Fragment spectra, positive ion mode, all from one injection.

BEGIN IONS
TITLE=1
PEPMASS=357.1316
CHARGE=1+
339.1212 999 C20H19O5+ (loss of H2O)
293.1157 780 C19H17O3+ (loss of CH2O2 + H2O)
311.1262 535 C19H19O4+ (loss of CH2O2)
265.1205 369 C18H17O2+ (loss of C2H4O4)
357.1306 311 C20H21O6+ (precursor)
321.1118 162 C20H17O4+ (loss of 2 H2O)
225.0901 156 C15H13O2+ (loss of C5H8O4)
295.1313 132 C19H19O3+ (loss of CH2O3)
278.0919 110 C18H14O3+•
275.1056 109 C19H15O2+ (loss of CH6O4)
250.0970 93
253.0844 91 C16H13O3+ (loss of C4H8O3)
251.1051 86 C17H15O2+ (loss of C3H6O4)
294.1235 80
252.1124 64
309.1114 62 C19H17O4+ (loss of CH4O2)
237.1264 59 C17H17O+ (loss of C3H4O5)
303.0978 56
339.1524 41
237.0900 39
339.0809 38
247.1105 36
249.1260 35
212.0827 35
209.0952 34
197.0953 33
211.0752 33
277.1194 29
END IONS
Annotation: Composition C20H21O6+; not identified further. Confidence 1.00. Retention time: 474 s.

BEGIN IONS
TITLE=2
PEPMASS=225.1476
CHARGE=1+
165.1267 999 C11H17O+ (loss of C2H4O2)
147.1162 490 C11H15+ (loss of C2H6O3)
193.1215 259 C12H17O2+ (loss of CH4O)
175.1110 215 C12H15O+ (loss of CH6O2)
107.0850 194 C8H11+ (loss of C5H10O3)
225.1483 180 C13H21O3+ (precursor)
207.1366 101 C13H19O2+ (loss of H2O)
109.0646 98 C7H9O+ (loss of C6H12O2)
105.0695 98 C8H9+ (loss of C5H12O3)
121.1004 97 C9H13+ (loss of C4H8O3)
119.0854 91 C9H11+ (loss of C4H10O3)
81.0698 87 C6H9+ (loss of C7H12O3)
151.0749 84 C9H11O2+ (loss of C4H10O)
165.0903 76 C10H13O2+ (loss of C3H8O)
133.1005 69 C10H13+ (loss of C3H8O3)
95.0851 69 C7H11+ (loss of C6H10O3)
97.0645 57 C6H9O+ (loss of C7H12O2)
123.0799 55 C8H11O+ (loss of C5H10O2)
179.1425 52 C12H19O+ (loss of CH2O2)
85.0644 50 C5H9O+ (loss of C8H12O2)
111.0800 50 C7H11O+ (loss of C6H10O2)
160.9863 44
137.9705 43
93.0697 39
125.0957 27
91.0539 26
151.1111 25
101.9496 24
END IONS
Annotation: C13H21O3+; most likely C13H20O3 as [M+H]+. No structure assigned. Confidence 0.97. Retention time: 454 s.

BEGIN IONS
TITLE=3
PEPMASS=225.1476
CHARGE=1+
147.1162 999 C11H15+ (loss of C2H6O3)
175.1110 815 C12H15O+ (loss of CH6O2)
193.1214 712 C12H17O2+ (loss of CH4O)
119.0851 188 C9H11+ (loss of C4H10O3)
157.1005 159 C12H13+ (loss of CH8O3)
165.1267 107 C11H17O+ (loss of C2H4O2)
105.0693 89 C8H9+ (loss of C5H12O3)
225.1476 78 C13H21O3+ (precursor)
133.1006 63 C10H13+ (loss of C3H8O3)
165.0908 38
207.1377 32
107.0848 31
87.0437 30
142.0772 29
121.1006 27
91.0539 26
101.9494 23
END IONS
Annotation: Composition C13H21O3+; not identified further. Confidence 1.00. Retention time: 488 s.

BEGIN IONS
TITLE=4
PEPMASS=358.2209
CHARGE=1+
225.1113 999 C12H17O4+ (loss of C6H15NO2)
207.1007 780
165.0904 725 C10H13O2+ (loss of C8H19NO4)
309.1678 549 C17H25O5+ (loss of CH7NO)
179.1059 269 C11H15O2+ (loss of C7H17NO4)
323.1836 210 C18H27O5+ (loss of H2O + NH3)
183.0646 167 C9H11O4+ (loss of C9H21NO2)
291.1574 147 C17H23O4+ (loss of CH9NO2)
267.1212 125
239.1269 121 C13H19O4+ (loss of C5H13NO2)
341.1946 107 C18H29O6+ (loss of NH3)
221.1167 86
209.1527 83 C13H21O2+ (loss of C5H11NO4)
295.1892 71 C17H27O4+ (loss of CH5NO2)
151.0387 65 C8H7O3+
193.0854 62 C11H13O3+ (loss of C7H19NO3)
211.0960 57 C11H15O4+ (loss of C7H17NO2)
119.0851 57 C9H11+
235.0955 49
169.0489 47 C8H9O4+ (loss of C10H23NO2)
137.0954 42 C9H13O+
133.1003 41 C10H13+
263.1622 41 C16H23O3+ (loss of C2H9NO3)
249.1476 39
109.1007 38
189.0906 35
161.0958 33
97.0644 31
END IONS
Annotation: C18H32NO6+; most likely C18H28O6 as [M+NH4]+. No structure assigned. Confidence 0.99. Retention time: 557 s.

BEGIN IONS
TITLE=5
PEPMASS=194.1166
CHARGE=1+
194.1166 999 C11H16NO2+ (precursor)
135.0434 500 C8H7O2+ (loss of C3H9N)
107.0485 30 C7H7O+ (loss of C4H9NO)
130.0162 23
END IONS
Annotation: Composition C11H16NO2+; not identified further. Confidence 0.99. Retention time: 471 s.

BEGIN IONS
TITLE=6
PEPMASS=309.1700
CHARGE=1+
291.1576 999 C17H23O4+ (loss of H2O)
263.1631 921 C16H23O3+ (loss of CH2O2)
207.1008 135 C12H15O3+ (loss of C5H10O2)
309.1689 119 C17H25O5+ (precursor)
END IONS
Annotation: C17H25O5+; most likely C17H24O5 as [M+H]+. No structure assigned. Confidence 0.94. Retention time: 557 s.

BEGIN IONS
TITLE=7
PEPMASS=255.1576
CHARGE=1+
195.1371 999 C12H19O2+ (loss of C2H4O2)
109.1007 158 C8H13+ (loss of C6H10O4)
255.1576 141 C14H23O4+ (precursor)
151.1475 119 C11H19+ (loss of C3H4O4)
139.0748 105 C8H11O2+ (loss of C6H12O2)
149.1320 100 C11H17+ (loss of C3H6O4)
167.1420 87 C11H19O+ (loss of C3H4O3)
95.0853 57 C7H11+ (loss of C7H12O4)
137.0960 51 C9H13O+ (loss of C5H10O3)
125.0956 46 C8H13O+ (loss of C6H10O3)
130.1585 42
135.0797 37
153.0905 37
191.1427 35
193.1579 33
175.1481 30
123.1162 29
119.0851 29
111.0796 24
END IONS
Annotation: Composition C14H23O4+; not identified further. Confidence 0.99. Retention time: 508 s.

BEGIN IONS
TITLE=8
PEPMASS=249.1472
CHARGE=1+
175.1110 999 C12H15O+ (loss of C3H6O2)
249.1479 681 C15H21O3+ (precursor)
189.1267 468 C13H17O+ (loss of C2H4O2)
217.1214 408 C14H17O2+ (loss of CH4O)
231.1374 316 C15H19O2+ (loss of H2O)
147.1162 307 C11H15+ (loss of C4H6O3)
157.1011 278 C12H13+ (loss of C3H8O3)
133.1005 272 C10H13+ (loss of C5H8O3)
171.1165 250 C13H15+ (loss of C2H6O3)
119.0851 186 C9H11+ (loss of C6H10O3)
84.9594 179
147.0797 151 C10H11O+ (loss of C5H10O2)
105.0696 147 C8H9+ (loss of C7H12O3)
143.9963 140
203.1421 119 C14H19O+ (loss of CH2O2)
189.0900 110 C12H13O2+ (loss of C3H8O)
199.1107 61 C14H15O+ (loss of CH6O2)
131.0846 49 C10H11+ (loss of C5H10O3)
161.0949 46 C11H13O+ (loss of C4H8O2)
83.0490 46 C5H7O+ (loss of C10H14O2)
135.0801 45 C9H11O+ (loss of C6H10O2)
107.0850 44 C8H11+ (loss of C7H10O3)
173.0954 42 C12H13O+ (loss of C3H8O2)
207.1386 38
95.0853 38
133.0642 36
107.0481 35
143.0855 34
END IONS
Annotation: Composition C15H21O3+; not identified further. Confidence 1.00. Retention time: 535 s.

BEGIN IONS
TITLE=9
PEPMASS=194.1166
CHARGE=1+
194.1166 999 C11H16NO2+ (precursor)
135.0434 524 C8H7O2+ (loss of C3H9N)
107.0484 34 C7H7O+ (loss of C4H9NO)
138.0905 17
130.0162 11
END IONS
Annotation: Composition C11H16NO2+; not identified further. Confidence 0.99. Retention time: 452 s.

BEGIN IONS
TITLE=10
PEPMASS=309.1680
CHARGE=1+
309.1682 999 C17H25O5+ (precursor)
291.1576 806 C17H23O4+ (loss of H2O)
249.1110 117 C14H17O4+ (loss of C3H8O)
245.1525 87 C16H21O2+ (loss of CH2O2 + H2O)
207.1006 70 C12H15O3+ (loss of C5H10O2)
161.0955 37 C11H13O+ (loss of C6H12O4)
231.1371 37 C15H19O2+ (loss of C2H6O3)
235.0954 33 C13H15O4+ (loss of C4H10O)
191.1060 32 C12H15O2+ (loss of C5H10O3)
225.1114 32
189.0900 30
217.1575 26
273.1471 25
203.1057 24
199.1472 24
165.0907 23
191.1418 22
247.1688 21
119.0853 19
133.1008 19
253.1064 18
END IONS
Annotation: C17H25O5+; most likely C17H24O5 as [M+H]+. No structure assigned. Confidence 0.99. Retention time: 547 s.

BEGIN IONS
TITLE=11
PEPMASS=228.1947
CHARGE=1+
95.0851 999 C7H11+ (loss of C6H15NO2)
175.1474 682 C13H19+ (loss of 2 H2O + NH3)
109.1007 584 C8H13+ (loss of C5H13NO2)
81.0697 395 C6H9+ (loss of C7H17NO2)
83.0853 366 C6H11+ (loss of C7H15NO2)
193.1578 344 C13H21O+ (loss of H2O + NH3)
97.1008 271 C7H13+ (loss of C6H13NO2)
133.1006 196 C10H13+ (loss of C3H13NO2)
228.1954 170 C13H26NO2+ (precursor)
151.1474 127 C11H19+ (loss of C2H7NO2)
119.0850 123 C9H11+ (loss of C4H15NO2)
147.1163 110 C11H15+ (loss of C2H11NO2)
111.0799 110 C7H11O+ (loss of C6H15NO)
97.0645 102 C6H9O+ (loss of C7H17NO)
93.0694 101 C7H9+ (loss of C6H17NO2)
211.1679 97 C13H23O2+ (loss of NH3)
123.1164 90 C9H15+ (loss of C4H11NO2)
137.0954 87
105.0695 83 C8H9+ (loss of C5H17NO2)
107.0850 82 C8H11+ (loss of C5H15NO2)
79.0540 73 C6H7+ (loss of C7H19NO2)
149.1322 69 C11H17+ (loss of C2H9NO2)
135.1160 68 C10H15+ (loss of C3H11NO2)
121.1007 62 C9H13+ (loss of C4H13NO2)
85.0646 59 C5H9O+ (loss of C8H17NO)
91.0539 55 C7H7+ (loss of C6H19NO2)
123.0798 31
99.0801 28
END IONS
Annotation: Composition C13H26NO2+; not identified further. Confidence 1.00. Retention time: 475 s.

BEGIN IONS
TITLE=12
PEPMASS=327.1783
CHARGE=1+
253.1052 999 C13H17O5+ (loss of C4H10O)
235.0951 727
271.1156 495 C13H19O6+ (loss of C4H8)
153.0903 351 C9H13O2+ (loss of C8H14O4)
179.0332 349 C9H7O4+ (loss of C8H20O2)
207.1004 260 C12H15O3+ (loss of C5H12O3)
141.0903 207 C8H13O2+ (loss of C9H14O4)
113.0226 145 C5H5O3+
225.1108 107 C12H17O4+ (loss of C5H10O2)
197.0439 69 C9H9O5+ (loss of C8H18O)
165.0902 60 C10H13O2+ (loss of C7H14O4)
193.0852 56 C11H13O3+ (loss of C6H14O3)
213.1246 46
109.0278 46 C6H5O2+
261.2535 31
123.0795 30
END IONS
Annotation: C17H27O6+; most likely C17H26O6 as [M+H]+. No structure assigned. Confidence 0.95. Retention time: 508 s.

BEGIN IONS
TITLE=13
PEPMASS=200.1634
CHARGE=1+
81.0697 999 C6H9+ (loss of C5H13NO2)
95.0851 959 C7H11+ (loss of C4H11NO2)
147.1161 646 C11H15+ (loss of 2 H2O + NH3)
85.0645 542 C5H9O+ (loss of C6H13NO)
165.1266 439 C11H17O+ (loss of H2O + NH3)
183.1371 231 C11H19O2+ (loss of NH3)
123.1162 170 C9H15+ (loss of C2H7NO2)
119.0850 166 C9H11+ (loss of C2H11NO2)
105.0694 150 C8H9+ (loss of C3H13NO2)
121.1006 132 C9H13+ (loss of C2H9NO2)
91.0538 104 C7H7+ (loss of C4H15NO2)
200.1635 100 C11H22NO2+ (precursor)
99.0799 97 C6H11O+ (loss of C5H11NO)
137.1318 92 C10H17+ (loss of CH5NO2)
97.0643 88 C6H9O+ (loss of C5H13NO)
107.0851 67 C8H11+ (loss of C3H11NO2)
83.0853 65 C6H11+ (loss of C5H11NO2)
79.0540 65 C6H7+ (loss of C5H15NO2)
93.0695 44 C7H9+ (loss of C4H13NO2)
135.1161 31
83.0489 27
97.1007 27
127.0747 26
123.0799 25
182.1529 23
153.1266 20
END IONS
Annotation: Composition C11H22NO2+; not identified further. Confidence 0.96. Retention time: 458 s.

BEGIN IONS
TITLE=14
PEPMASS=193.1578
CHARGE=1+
193.1580 999 C13H21O+ (precursor)
175.1475 741 C13H19+ (loss of H2O)
133.1006 373 C10H13+ (loss of C3H8O)
119.0850 265 C9H11+ (loss of C4H10O)
147.1157 251 C11H15+ (loss of C2H6O)
95.0851 241 C7H11+ (loss of C6H10O)
161.0589 230
93.0697 187 C7H9+ (loss of C6H12O)
109.1008 181 C8H13+ (loss of C5H8O)
135.1162 161 C10H15+ (loss of C3H6O)
81.0698 160 C6H9+ (loss of C7H12O)
149.1319 151 C11H17+ (loss of C2H4O)
107.0850 138 C8H11+ (loss of C5H10O)
105.0695 132 C8H9+ (loss of C5H12O)
91.0540 129 C7H7+ (loss of C6H14O)
79.0541 116 C6H7+ (loss of C7H14O)
120.0518 59
121.1006 59 C9H13+ (loss of C4H8O)
123.0798 51 C8H11O+ (loss of C5H10)
129.0193 51
165.1276 48 C11H17O+ (loss of C2H4)
137.0954 46 C9H13O+ (loss of C4H8)
175.1110 41
119.0487 40
107.9595 35
END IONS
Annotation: Composition C13H21O+; not identified further. Possibly formed in the source. Confidence 1.00. Retention time: 485 s.

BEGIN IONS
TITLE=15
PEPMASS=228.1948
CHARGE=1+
95.0851 999 C7H11+ (loss of C6H15NO2)
175.1474 846 C13H19+ (loss of 2 H2O + NH3)
109.1007 687 C8H13+ (loss of C5H13NO2)
81.0697 439 C6H9+ (loss of C7H17NO2)
83.0853 378 C6H11+ (loss of C7H15NO2)
193.1578 373 C13H21O+ (loss of H2O + NH3)
97.1008 301 C7H13+ (loss of C6H13NO2)
133.1006 234 C10H13+ (loss of C3H13NO2)
119.0850 210 C9H11+ (loss of C4H15NO2)
228.1950 170 C13H26NO2+ (precursor)
147.1161 149 C11H15+ (loss of C2H11NO2)
151.1475 138 C11H19+ (loss of C2H7NO2)
93.0695 132 C7H9+ (loss of C6H17NO2)
111.0799 116 C7H11O+ (loss of C6H15NO)
211.1684 114 C13H23O2+ (loss of NH3)
137.0954 104
97.0644 100 C6H9O+ (loss of C7H17NO)
107.0850 86 C8H11+ (loss of C5H15NO2)
105.0694 86 C8H9+ (loss of C5H17NO2)
149.1321 84 C11H17+ (loss of C2H9NO2)
123.1161 80 C9H15+ (loss of C4H11NO2)
135.1161 76 C10H15+ (loss of C3H11NO2)
91.0538 70 C7H7+ (loss of C6H19NO2)
85.0645 64 C5H9O+ (loss of C8H17NO)
121.1007 60 C9H13+ (loss of C4H13NO2)
111.1163 59 C8H15+ (loss of C5H11NO2)
123.0798 57 C8H11O+ (loss of C5H15NO)
79.0540 51 C6H7+ (loss of C7H19NO2)
END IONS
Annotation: Composition C13H26NO2+; not identified further. Confidence 1.00. Retention time: 497 s.

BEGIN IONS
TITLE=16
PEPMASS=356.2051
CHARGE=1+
321.1680 999 C18H25O5+ (loss of H2O + NH3)
339.1794 539 C18H27O6+ (loss of NH3)
293.1728 476 C17H25O4+ (loss of CH5NO2)
275.1630 216 C17H23O3+ (loss of CH7NO3)
303.1573 216 C18H23O4+ (loss of 2 H2O + NH3)
233.1522 195 C15H21O2+ (loss of C3H9NO4)
215.1423 193 C15H19O+ (loss of C3H11NO5)
356.2035 94 C18H30NO6+ (precursor)
243.1363 84 C16H19O2+ (loss of C2H11NO4)
247.1680 38
261.1464 35
307.1508 26
201.1266 25
219.1372 23
311.1842 23
187.1092 21
END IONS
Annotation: C18H30NO6+; most likely C18H26O6 as [M+NH4]+. No structure assigned. Confidence 0.99. Retention time: 509 s.
Possible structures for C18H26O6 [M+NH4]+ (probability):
- COC1OC(=O)CC2C3(C)CCCC(C)(C(C)=O)C3C(O)C3OC132 (30%)
- 2-[3,5-bis(carboxymethyl)-7-ethyl-1-adamantyl]acetic acid, CCC12CC3(CC(=O)O)CC(CC(=O)O)(C1)CC(CC(=O)O)(C2)C3 (5%)
- CC1(CC(=O)O)C(=O)CCC2(C)C1CCC(=O)C2(C)CCC(=O)O (5%)
- other (60%)

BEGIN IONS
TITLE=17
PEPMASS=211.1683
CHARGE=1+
95.0852 999 C7H11+ (loss of C6H12O2)
175.1476 877 C13H19+ (loss of 2 H2O)
109.1009 683 C8H13+ (loss of C5H10O2)
133.1007 578 C10H13+ (loss of C3H10O2)
81.0698 501 C6H9+ (loss of C7H14O2)
193.1576 491 C13H21O+ (loss of H2O)
83.0854 398 C6H11+ (loss of C7H12O2)
119.0852 366
211.1686 362 C13H23O2+ (precursor)
97.1007 320 C7H13+ (loss of C6H10O2)
93.0696 314 C7H9+ (loss of C6H14O2)
151.1113 265 C10H15O+ (loss of C3H8O)
147.1160 253 C11H15+ (loss of C2H8O2)
107.0853 220 C8H11+ (loss of C5H12O2)
151.1478 211 C11H19+ (loss of C2H4O2)
105.0695 206 C8H9+ (loss of C5H14O2)
179.1063 194
137.0955 167 C9H13O+ (loss of C4H10O)
97.0645 162 C6H9O+ (loss of C7H14O)
149.1320 161 C11H17+ (loss of C2H6O2)
121.1006 158 C9H13+ (loss of C4H10O2)
91.0538 149 C7H7+ (loss of C6H16O2)
111.0799 142 C7H11O+ (loss of C6H12O)
123.0800 133 C8H11O+ (loss of C5H12O)
85.0648 61 C5H9O+ (loss of C8H14O)
135.1163 61 C10H15+ (loss of C3H8O2)
87.9555 52
128.9501 51
END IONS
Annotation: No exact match. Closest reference: 3-hydroxylauric acid, CCCCCCCCCC(O)CC(=O)O ([M+H-H2O]+ 199.1693), shifted by +12.0000 (+C). That gives C13H23O2+. The formula is firmer than the structure. Retention time: 485 s.

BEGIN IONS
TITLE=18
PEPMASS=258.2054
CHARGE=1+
226.1794 999 C13H24NO2+ (loss of CH4O)
180.1740 187 C12H22N+ (loss of C2H6O3)
163.1474 173 C12H19+ (loss of C2H9NO3)
181.1584 107 C12H21O+ (loss of C2H7NO2)
81.0697 90 C6H9+ (loss of C8H19NO3)
95.0854 71 C7H11+ (loss of C7H17NO3)
173.1317 71 C13H17+ (loss of CH11NO3)
107.0851 60 C8H11+ (loss of C6H17NO3)
83.0853 58 C6H11+ (loss of C8H17NO3)
121.1010 52 C9H13+ (loss of C5H15NO3)
97.1009 52 C7H13+ (loss of C7H15NO3)
208.1692 49 C13H22NO+ (loss of CH6O2)
93.0697 42 C7H9+ (loss of C7H19NO3)
198.1847 37
111.0804 31
END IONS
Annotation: Composition C14H28NO3+; not identified further. Class: Fatty Acyls. Confidence 1.00. Retention time: 548 s.

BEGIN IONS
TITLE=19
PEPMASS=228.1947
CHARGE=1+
228.1948 999 C13H26NO2+ (precursor)
95.0851 373 C7H11+ (loss of C6H15NO2)
81.0697 272 C6H9+ (loss of C7H17NO2)
196.1686 259 C12H22NO+ (loss of CH4O)
161.1317 206 C12H17+ (loss of CH9NO2)
119.0849 127 C9H11+ (loss of C4H15NO2)
211.1683 122 C13H23O2+ (loss of NH3)
133.1005 114 C10H13+ (loss of C3H13NO2)
83.0853 75 C6H11+ (loss of C7H15NO2)
109.1007 74 C8H13+ (loss of C5H13NO2)
105.0695 73 C8H9+ (loss of C5H17NO2)
93.0694 72 C7H9+ (loss of C6H17NO2)
179.1422 69 C12H19O+ (loss of CH7NO)
97.0644 66 C6H9O+ (loss of C7H17NO)
91.0538 64 C7H7+ (loss of C6H19NO2)
79.0541 61 C6H7+ (loss of C7H19NO2)
178.1582 57 C12H20N+ (loss of CH6O2)
135.1163 55 C10H15+ (loss of C3H11NO2)
107.0851 35 C8H11+ (loss of C5H15NO2)
121.1006 29 C9H13+ (loss of C4H13NO2)
137.1317 28 C10H17+ (loss of C3H9NO2)
99.0801 26 C6H11O+ (loss of C7H15NO)
97.1007 25 C7H13+ (loss of C6H13NO2)
111.0802 22 C7H11O+ (loss of C6H15NO)
100.0753 21 C5H10NO+ (loss of C8H16O)
84.0806 20 C5H10N+ (loss of C8H16O2)
114.0908 18 C6H12NO+ (loss of C7H14O)
175.1474 18 C13H19+ (loss of 2 H2O + NH3)
END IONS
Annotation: C13H26NO2+; most likely C13H25NO2 as [M+H]+. No structure assigned. Confidence 0.89. Retention time: 511 s.

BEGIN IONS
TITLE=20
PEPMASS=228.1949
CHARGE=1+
95.0851 999 C7H11+ (loss of C6H15NO2)
175.1474 726 C13H19+ (loss of 2 H2O + NH3)
109.1008 670 C8H13+ (loss of C5H13NO2)
81.0697 390 C6H9+ (loss of C7H17NO2)
83.0853 352 C6H11+ (loss of C7H15NO2)
193.1577 298 C13H21O+ (loss of H2O + NH3)
97.1008 281 C7H13+ (loss of C6H13NO2)
133.1006 231 C10H13+ (loss of C3H13NO2)
119.0851 210 C9H11+ (loss of C4H15NO2)
147.1162 127 C11H15+ (loss of C2H11NO2)
151.1475 126 C11H19+ (loss of C2H7NO2)
228.1950 125 C13H26NO2+ (precursor)
93.0695 112 C7H9+ (loss of C6H17NO2)
111.0800 104 C7H11O+ (loss of C6H15NO)
211.1683 104 C13H23O2+ (loss of NH3)
97.0645 85 C6H9O+ (loss of C7H17NO)
137.0957 84
123.1163 83 C9H15+ (loss of C4H11NO2)
149.1320 76 C11H17+ (loss of C2H9NO2)
105.0695 74 C8H9+ (loss of C5H17NO2)
135.1163 66 C10H15+ (loss of C3H11NO2)
107.0850 63 C8H11+ (loss of C5H15NO2)
121.1007 63 C9H13+ (loss of C4H13NO2)
123.0800 55 C8H11O+ (loss of C5H15NO)
111.1165 52 C8H15+ (loss of C5H11NO2)
85.0646 50 C5H9O+ (loss of C8H17NO)
79.0541 49 C6H7+ (loss of C7H19NO2)
91.0539 45 C7H7+ (loss of C6H19NO2)
END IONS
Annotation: Composition C13H26NO2+; not identified further. Confidence 1.00. Retention time: 481 s.

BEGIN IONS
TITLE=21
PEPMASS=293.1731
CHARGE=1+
275.1626 999 C17H23O3+ (loss of H2O)
293.1731 559 C17H25O4+ (precursor)
219.1370 428 C14H19O2+ (loss of C3H6O2)
247.1679 272 C16H23O2+ (loss of CH2O2)
219.1723 94
237.1107 81 C13H17O4+ (loss of C4H8)
209.1168 67 C12H17O3+ (loss of C5H8O)
261.1475 51 C16H21O3+ (loss of CH4O)
177.0906 28
173.1311 25
163.0749 23
181.0487 22
233.1527 21
265.1189 20
END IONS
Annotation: Composition C17H25O4+; not identified further. Confidence 1.00. Retention time: 558 s.

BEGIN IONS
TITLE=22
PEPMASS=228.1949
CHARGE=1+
95.0851 999 C7H11+ (loss of C6H15NO2)
175.1474 759 C13H19+ (loss of 2 H2O + NH3)
109.1007 663 C8H13+ (loss of C5H13NO2)
81.0697 385 C6H9+ (loss of C7H17NO2)
83.0853 368 C6H11+ (loss of C7H15NO2)
193.1578 314 C13H21O+ (loss of H2O + NH3)
97.1008 280 C7H13+ (loss of C6H13NO2)
133.1006 229 C10H13+ (loss of C3H13NO2)
119.0850 185 C9H11+ (loss of C4H15NO2)
228.1949 142 C13H26NO2+ (precursor)
147.1162 139 C11H15+ (loss of C2H11NO2)
93.0695 130 C7H9+ (loss of C6H17NO2)
151.1476 123 C11H19+ (loss of C2H7NO2)
111.0800 109 C7H11O+ (loss of C6H15NO)
211.1685 99 C13H23O2+ (loss of NH3)
97.0644 90 C6H9O+ (loss of C7H17NO)
137.0955 89
107.0851 84 C8H11+ (loss of C5H15NO2)
123.1163 82 C9H15+ (loss of C4H11NO2)
149.1319 81 C11H17+ (loss of C2H9NO2)
105.0695 73 C8H9+ (loss of C5H17NO2)
135.1162 68 C10H15+ (loss of C3H11NO2)
121.1006 63 C9H13+ (loss of C4H13NO2)
123.0799 60 C8H11O+ (loss of C5H15NO)
85.0646 56 C5H9O+ (loss of C8H17NO)
91.0538 55 C7H7+ (loss of C6H19NO2)
79.0541 54 C6H7+ (loss of C7H19NO2)
111.1164 50 C8H15+ (loss of C5H11NO2)
END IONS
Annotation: Composition C13H26NO2+; not identified further. Confidence 1.00. Retention time: 486 s.

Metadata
Source given for the study: environmental samples
Instrument: Q Exactive
This injection: setting: Amazon rain-forest soil; method: C18 reverse phase, positive mode, Q Exactive; material: soil dissolved organic matter; extract: solid phase extraction (PPL), methanol
Project: Soil DOM
